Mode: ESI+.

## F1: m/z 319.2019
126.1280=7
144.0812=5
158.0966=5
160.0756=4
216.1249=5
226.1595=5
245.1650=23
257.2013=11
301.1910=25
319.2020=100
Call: Ion C18H27N2O3+, likely [M+H]+ of C18H26N2O3; structure open. Energy setting: 27.5.
Peak assignments: m/z 126.1280 C8H16N+; m/z 144.0812 C10H10N+; m/z 158.0966 C11H12N+; m/z 160.0756 C10H10NO+; m/z 226.1595 C16H20N+; m/z 245.1650 C15H21N2O+; m/z 257.2013 C17H25N2+; m/z 301.1910 C18H25N2O2+; m/z 319.2020 C18H27N2O3+ precursor

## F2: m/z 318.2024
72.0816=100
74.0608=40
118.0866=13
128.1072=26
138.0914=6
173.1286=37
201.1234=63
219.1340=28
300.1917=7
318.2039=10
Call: Ion C14H28N3O5+, likely [M+H]+ of C14H27N3O5; structure open. Energy setting: 27.5.
Peak assignments: m/z 72.0816 C4H10N+; m/z 74.0608 C3H8NO+; m/z 118.0866 C5H12NO2+; m/z 128.1072 C7H14NO+; m/z 138.0914 C8H12NO+; m/z 173.1286 C8H17N2O2+; m/z 201.1234 C9H17N2O3+; m/z 219.1340 C9H19N2O4+; m/z 300.1917 C14H26N3O4+; m/z 318.2039 C14H28N3O5+ precursor
Structure candidates for C14H27N3O5 [M+H]+, most likely first: 0.49 Val-Thr-Val, CC(C)C(N)C(=O)NC(C(=O)NC(C(=O)O)C(C)C)C(C)O; 0.51 other

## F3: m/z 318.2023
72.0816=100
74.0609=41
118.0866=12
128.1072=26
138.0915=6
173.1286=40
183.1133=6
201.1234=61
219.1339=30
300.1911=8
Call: Ion C14H28N3O5+, likely [M+H]+ of C14H27N3O5; structure open. Energy setting: 27.5.
Peak assignments: m/z 72.0816 C4H10N+; m/z 74.0609 C3H8NO+; m/z 118.0866 C5H12NO2+; m/z 128.1072 C7H14NO+; m/z 138.0915 C8H12NO+; m/z 173.1286 C8H17N2O2+; m/z 183.1133 C9H15N2O2+; m/z 201.1234 C9H17N2O3+; m/z 219.1339 C9H19N2O4+
Structure candidates for C14H27N3O5 [M+H]+, most likely first: 0.49 Val-Thr-Val, CC(C)C(N)C(=O)NC(C(=O)NC(C(=O)O)C(C)C)C(C)O; 0.51 other

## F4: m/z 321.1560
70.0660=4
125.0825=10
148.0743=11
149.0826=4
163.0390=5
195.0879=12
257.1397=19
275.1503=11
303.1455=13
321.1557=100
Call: Tentative composition C15H21N4O4+. Energy setting: 27.5.
Peak assignments: m/z 70.0660 C4H8N+; m/z 125.0825 C5H9N4+; m/z 148.0743 C7H8N4+•; m/z 149.0826 C7H9N4+; m/z 163.0390 C9H7O3+; m/z 195.0879 C8H11N4O2+; m/z 257.1397 C14H17N4O+; m/z 275.1503 C14H19N4O2+; m/z 303.1455 C15H19N4O3+; m/z 321.1557 C15H21N4O4+ precursor

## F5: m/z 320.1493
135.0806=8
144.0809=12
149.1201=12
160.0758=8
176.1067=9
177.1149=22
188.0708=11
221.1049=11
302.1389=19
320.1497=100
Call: Ion C17H22NO5+, likely [M+H]+ of C17H21NO5; structure open. Energy setting: 27.5.
Peak assignments: m/z 135.0806 C9H11O+; m/z 144.0809 C10H10N+; m/z 149.1201 C10H15N+•; m/z 160.0758 C10H10NO+; m/z 176.1067 C11H14NO+; m/z 188.0708 C11H10NO2+; m/z 221.1049 C12H15NO3+•; m/z 302.1389 C17H20NO4+; m/z 320.1497 C17H22NO5+ precursor

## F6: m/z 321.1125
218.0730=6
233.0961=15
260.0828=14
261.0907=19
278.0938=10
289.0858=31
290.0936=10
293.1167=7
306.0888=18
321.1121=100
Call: Composition C20H17O4+; not identified further. Energy setting: 27.5.
Peak assignments: m/z 218.0730 C16H10O+•; m/z 233.0961 C17H13O+; m/z 260.0828 C18H12O2+•; m/z 261.0907 C18H13O2+; m/z 278.0938 C18H14O3+•; m/z 289.0858 C19H13O3+; m/z 290.0936 C19H14O3+•; m/z 306.0888 C19H14O4+•; m/z 321.1121 C20H17O4+ precursor

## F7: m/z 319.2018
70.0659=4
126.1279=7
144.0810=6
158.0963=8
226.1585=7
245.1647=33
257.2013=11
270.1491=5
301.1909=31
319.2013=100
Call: Ion C18H27N2O3+, likely [M+H]+ of C18H26N2O3; structure open. Energy setting: 27.5.
Peak assignments: m/z 70.0659 C4H8N+; m/z 126.1279 C8H16N+; m/z 144.0810 C10H10N+; m/z 158.0963 C11H12N+; m/z 226.1585 C16H20N+; m/z 245.1647 C15H21N2O+; m/z 257.2013 C17H25N2+; m/z 270.1491 C17H20NO2+; m/z 301.1909 C18H25N2O2+; m/z 319.2013 C18H27N2O3+ precursor

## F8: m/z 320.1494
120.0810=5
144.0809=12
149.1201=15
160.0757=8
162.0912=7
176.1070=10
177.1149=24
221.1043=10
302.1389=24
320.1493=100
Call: Ion C17H22NO5+, likely [M+H]+ of C17H21NO5; structure open. Energy setting: 27.5.
Peak assignments: m/z 120.0810 C8H10N+; m/z 144.0809 C10H10N+; m/z 149.1201 C10H15N+•; m/z 160.0757 C10H10NO+; m/z 162.0912 C10H12NO+; m/z 176.1070 C11H14NO+; m/z 221.1043 C12H15NO3+•; m/z 302.1389 C17H20NO4+; m/z 320.1493 C17H22NO5+ precursor

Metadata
Species named by the depositors: Selaginella moellendorffii
Acquired on: Q Exactive
Title: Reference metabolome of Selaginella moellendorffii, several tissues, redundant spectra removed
